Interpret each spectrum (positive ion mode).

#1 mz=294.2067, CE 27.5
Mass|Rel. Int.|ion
137.0599|999|C8H9O2+
122.0365|59|
170.1541|25|
ID: Composition C17H28NO3+; not identified further. Class: Phenols. Confidence 1.00.

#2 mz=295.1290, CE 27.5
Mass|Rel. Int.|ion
120.0811|999|C8H10N+
166.0865|338|C9H12NO2+
249.1236|265|C13H17N2O3+ (loss of CH2O2)
58.0660|158|C3H8N+
295.1292|140|precursor
74.0244|94|C2H4NO2+
57.0344|65|C3H5O+
102.0555|60|C4H8NO2+
150.0775|47|
103.0546|43|C8H7+
84.0451|36|
131.0492|30|
277.1552|30|
136.0620|28|
130.0655|26|
203.1187|25|
160.1121|22|
ID: C14H19N2O5+; most likely C14H18N2O5 as [M+H]+. No structure assigned. Confidence 0.97.
Structure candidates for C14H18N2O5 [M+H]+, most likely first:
CC(C(=O)NC(Cc1ccccc1)C(=O)O)C(N)C(=O)O (in silico), p=13%
not listed, p=87%

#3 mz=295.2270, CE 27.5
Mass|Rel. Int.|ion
277.2166|999|C18H29O2+ (loss of H2O)
81.0343|532|C5H5O+
67.0551|440|C5H7+
81.0706|387|C6H9+
69.0708|346|C5H9+
151.1120|345|C10H15O+
95.0498|303|C6H7O+
93.0704|281|C7H9+
79.0551|278|C6H7+
105.0704|188|C8H9+
55.0552|187|C4H7+
107.0860|187|C8H11+
133.1015|163|C10H13+
91.0548|157|C7H7+
95.0862|157|C7H11+
147.1170|129|C11H15+
53.0395|124|C4H5+
109.1017|120|C8H13+
83.0499|119|C5H7O+
161.1330|108|C12H17+
119.0860|99|C9H11+
259.2065|91|C18H27O+ (loss of 2 H2O)
231.2109|85|C17H27+ (loss of CH2O2 + H2O)
135.1172|80|C10H15+
121.1015|77|C9H13+
165.1273|72|C11H17O+
109.0651|71|C7H9O+
83.0863|66|C6H11+
ID: Composition C18H31O3+; not identified further. Confidence 1.00.

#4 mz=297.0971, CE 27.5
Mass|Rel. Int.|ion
105.0340|999|C7H5O+
95.0497|100|C6H7O+
111.0446|72|C6H7O2+
129.0549|51|C6H9O3+
279.0865|51|C14H15O6+ (loss of H2O)
53.0395|50|C4H5+
123.0443|44|C7H7O2+
83.0499|42|C5H7O+
139.0391|35|
157.0497|30|
79.0550|29|
89.0603|24|
121.0285|24|
69.0341|21|
103.0395|21|
ID: Composition C14H17O7+; not identified further. Confidence 1.00.

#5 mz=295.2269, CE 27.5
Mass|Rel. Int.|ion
295.2272|999|precursor
113.0966|749|C7H13O+
277.2164|655|C18H29O2+ (loss of H2O)
85.1019|562|C6H13+
165.1277|553|C11H17O+
81.0706|325|C6H9+
67.0551|311|C5H7+
91.0549|272|C7H7+
79.0551|264|C6H7+
57.0709|234|C4H9+
55.0551|231|C4H7+
95.0861|225|C7H11+
93.0705|219|C7H9+
95.0497|185|C6H7O+
69.0707|179|C5H9+
105.0707|161|C8H9+
81.0342|152|C5H5O+
107.0495|143|C7H7O+
147.1169|120|C11H15+
83.0497|107|C5H7O+
83.0861|104|C6H11+
149.0965|96|C10H13O+
107.0861|87|C8H11+
97.1016|86|C7H13+
163.1122|83|C11H15O+
109.1015|81|C8H13+
151.1119|78|C10H15O+
123.0810|64|C8H11O+
ID: Composition C18H31O3+; not identified further. Confidence 1.00.
Structure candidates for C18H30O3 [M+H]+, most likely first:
8-(5-hexylfuran-2-yl)octanoic acid, CCCCCCc1ccc(CCCCCCCC(=O)O)o1, p=23%
not listed, p=77%

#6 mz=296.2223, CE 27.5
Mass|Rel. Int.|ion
60.0453|999|
86.0971|719|
107.0860|358|C8H11+
81.0707|197|C6H9+
95.0861|179|C7H11+
135.1169|179|C10H15+
105.0705|173|C8H9+
93.0705|170|C7H9+
69.0707|164|C5H9+
57.0708|158|C4H9+
67.0552|152|C5H7+
296.2262|146|
109.1016|143|C8H13+
147.1166|131|C11H15+
119.0861|128|C9H11+
79.0550|122|C6H7+
203.1794|119|C15H23+ (loss of C2H7NO3)
133.1015|113|C10H13+
91.0548|107|C7H7+
145.1013|107|C11H13+
121.1017|104|C9H13+
237.1860|104|C15H25O2+ (loss of C2H5NO)
159.1173|101|C12H15+
153.0911|98|C9H13O2+
201.1639|87|C15H21+ (loss of C2H9NO3)
55.0552|72|C4H7+
279.2333|72|
219.1746|69|C15H23O+ (loss of C2H7NO2)
ID: Composition C17H30NO3+; not identified further. Confidence 1.00.

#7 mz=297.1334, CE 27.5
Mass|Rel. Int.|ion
109.0652|999|C7H9O+
123.0807|698|C8H11O+
297.1348|620|precursor
221.0808|548|C12H13O4+ (loss of C3H8O2)
165.0914|528|C10H13O2+
119.0859|407|C9H11+
91.0546|394|C7H7+
137.0600|371|C8H9O2+
73.0293|369|C3H5O2+
147.0804|320|C10H11O+
93.0706|318|C7H9+
56.9657|303|
135.0808|299|C9H11O+
97.0652|292|C6H9O+
98.9757|292|
195.1012|284|C11H15O3+
85.0292|283|C4H5O2+
105.0702|279|C8H9+
95.0498|265|C6H7O+
83.0498|264|C5H7O+
81.0708|260|C6H9+
79.0549|250|C6H7+
105.0341|247|C7H5O+
173.0963|247|C12H13O+
137.0961|246|C9H13O+
177.0914|239|C11H13O2+
161.0966|238|C11H13O+
149.0966|237|C10H13O+
ID: C15H21O6+; most likely C15H20O6 as [M+H]+. No structure assigned. Confidence 0.75.

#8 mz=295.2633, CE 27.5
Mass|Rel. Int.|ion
69.0707|999|C5H9+
295.2632|373|precursor
111.1172|295|C8H15+
139.1118|265|C9H15O+
81.0706|201|C6H9+
109.1016|159|C8H13+
55.0551|124|C4H7+
95.0861|121|C7H11+
67.0551|84|C5H7+
123.1171|81|C9H15+
83.0862|75|C6H11+
277.2520|66|
121.1015|64|C9H13+
93.0703|57|C7H9+
107.0860|55|C8H11+
57.0708|51|C4H9+
69.0343|36|
157.1220|35|
97.0653|33|
129.1275|32|
79.0551|30|
97.1015|29|
149.1325|29|
105.0706|28|
135.1171|25|
85.0656|21|
147.1167|21|
99.0811|20|
ID: Composition C19H35O2+; not identified further. Confidence 1.00.

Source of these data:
Study organism: Biancaea decapetala
MS platform: Q Exactive
Data set: Reference metabolome of Biancaea decapetala, several tissues, redundant spectra removed
